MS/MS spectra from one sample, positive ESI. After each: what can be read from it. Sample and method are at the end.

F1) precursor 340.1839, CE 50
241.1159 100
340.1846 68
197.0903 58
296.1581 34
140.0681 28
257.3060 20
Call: Ion C14H27N3NaO5+, likely [M+Na]+ of C14H27N3O5; structure open. Likely class: Polypeptides. tR 5.9 min.
Structure candidates for C14H27N3O5 [M+Na]+, most likely first: Thr-Val-Val, CC(C)C(NC(=O)C(NC(=O)C(N)C(C)O)C(C)C)C(=O)O 0.30; not listed 0.70
Peaks: 140.0681 C5H11NNaO2+; 197.0903 C7H14N2NaO3+; 241.1159 C9H18N2NaO4+; 296.1581 C12H23N3NaO4+; 340.1846 C14H27N3NaO5+ precursor

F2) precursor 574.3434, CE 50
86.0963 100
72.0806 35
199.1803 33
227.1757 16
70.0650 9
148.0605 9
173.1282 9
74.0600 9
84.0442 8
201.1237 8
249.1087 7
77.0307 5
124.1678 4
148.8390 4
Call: Composition C26H48N5O9+; not identified further. tR 5.9 min.
Peaks: 70.0650 C4H8N+; 72.0806 C4H10N+; 74.0600 C3H8NO+; 84.0442 C4H6NO+; 86.0963 C5H12N+; 148.0605 C5H10NO4+; 173.1282 C8H17N2O2+; 199.1803 C11H23N2O+; 201.1237 C9H17N2O3+; 227.1757 C12H23N2O2+; 249.1087 C9H17N2O6+

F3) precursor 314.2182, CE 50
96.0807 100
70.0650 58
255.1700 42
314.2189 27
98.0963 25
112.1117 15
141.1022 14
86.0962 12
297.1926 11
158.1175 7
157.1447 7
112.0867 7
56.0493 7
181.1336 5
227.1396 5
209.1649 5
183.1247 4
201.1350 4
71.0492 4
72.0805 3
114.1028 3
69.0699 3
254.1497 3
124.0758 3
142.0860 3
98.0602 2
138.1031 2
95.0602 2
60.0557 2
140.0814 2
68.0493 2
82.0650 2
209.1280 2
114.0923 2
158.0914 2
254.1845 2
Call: Best ion formula, uncertain: C14H28N5O3+. tR 5.8 min.
Peaks: 56.0493 C3H6N+; 70.0650 C4H8N+; 86.0962 C5H12N+; 96.0807 C6H10N+; 98.0963 C6H12N+; 112.0867 C5H10N3+; 112.1117 C7H14N+; 141.1022 C7H13N2O+; 157.1447 C7H17N4+; 158.1175 C8H16NO2+; 181.1336 C10H17N2O+; 183.1247 C8H15N4O+; 201.1350 C8H17N4O2+; 209.1649 C12H21N2O+; 227.1396 C11H19N2O3+; 255.1700 C13H23N2O3+; 297.1926 C14H25N4O3+; 314.2189 C14H28N5O3+ precursor

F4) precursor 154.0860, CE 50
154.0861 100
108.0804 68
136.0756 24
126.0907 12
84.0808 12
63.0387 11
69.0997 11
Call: Composition C8H12NO2+; not identified further. tR 5.8 min.
Structure candidates for C8H11NO2 [M+H]+, most likely first: 3-pyrrolidin-1-yl-2H-furan-5-one, O=C1C=C(N2CCCC2)CO1 0.12; not listed 0.88
Peaks: 84.0808 C5H10N+; 108.0804 C7H10N+; 126.0907 C7H12NO+; 136.0756 C8H10NO+; 154.0861 C8H12NO2+ precursor

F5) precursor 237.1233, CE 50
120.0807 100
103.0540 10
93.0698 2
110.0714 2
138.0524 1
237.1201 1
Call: Ion C12H17N2O3+, likely [M+H]+ of C12H16N2O3; structure open. Likely class: Carboxylic acids and derivatives. tR 5.9 min.
Peaks: 103.0540 C8H7+; 120.0807 C8H10N+

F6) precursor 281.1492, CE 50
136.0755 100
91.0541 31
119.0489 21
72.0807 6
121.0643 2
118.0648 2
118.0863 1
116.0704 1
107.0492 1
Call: C14H20N2O4, seen as [M+H]+. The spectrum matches Tyrosyl-Valine, CC(C)C(NC(=O)C(N)Cc1ccc(O)cc1)C(=O)O (MSI level 2). Class: Carboxylic acids and derivatives. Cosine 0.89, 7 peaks. tR 5.9 min.
Peaks: 72.0807 C4H10N+ valine immonium; 91.0541 C7H7+ benzyl/tropylium; 116.0704 C5H10NO2+ (piece *NC(C(=O)O)C(C)C); 118.0863 C5H12NO2+ (piece *NC(C(=O)O)C(C)C); 119.0489 C8H7O+; 121.0643 C8H9O+; 136.0755 C8H10NO+ tyrosine immonium

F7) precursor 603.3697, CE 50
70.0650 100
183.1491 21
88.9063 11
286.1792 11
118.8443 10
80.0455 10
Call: No annotation. tR 5.9 min.

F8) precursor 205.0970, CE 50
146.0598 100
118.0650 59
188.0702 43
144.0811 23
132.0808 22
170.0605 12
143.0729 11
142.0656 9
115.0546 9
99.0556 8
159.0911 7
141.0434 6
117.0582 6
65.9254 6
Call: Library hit: Tryptophan; C11H12N2O2; [M+H]+; NC(Cc1c[nH]c2ccccc12)C(=O)O. (Indoles and derivatives). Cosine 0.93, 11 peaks. tR 5.8 min.
Peaks: 115.0546 C9H7+; 118.0650 C8H8N+ (piece *c1c[nH]c2ccccc12); 132.0808 C9H10N+ (piece *Cc1c[nH]c2ccccc12); 142.0656 C10H8N+; 143.0729 C10H9N+•; 144.0811 C10H10N+; 146.0598 C9H8NO+; 159.0911 C10H11N2+ tryptophan immonium; 170.0605 C11H8NO+; 188.0702 C11H10NO2+

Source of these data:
Species: Escherichia coli
Instrument: Thermo Orbitrap Exploris 240
Strain: clinical isolate
Material: culture supernatant
Time: 0 h
Dose: 4x MIC
Study: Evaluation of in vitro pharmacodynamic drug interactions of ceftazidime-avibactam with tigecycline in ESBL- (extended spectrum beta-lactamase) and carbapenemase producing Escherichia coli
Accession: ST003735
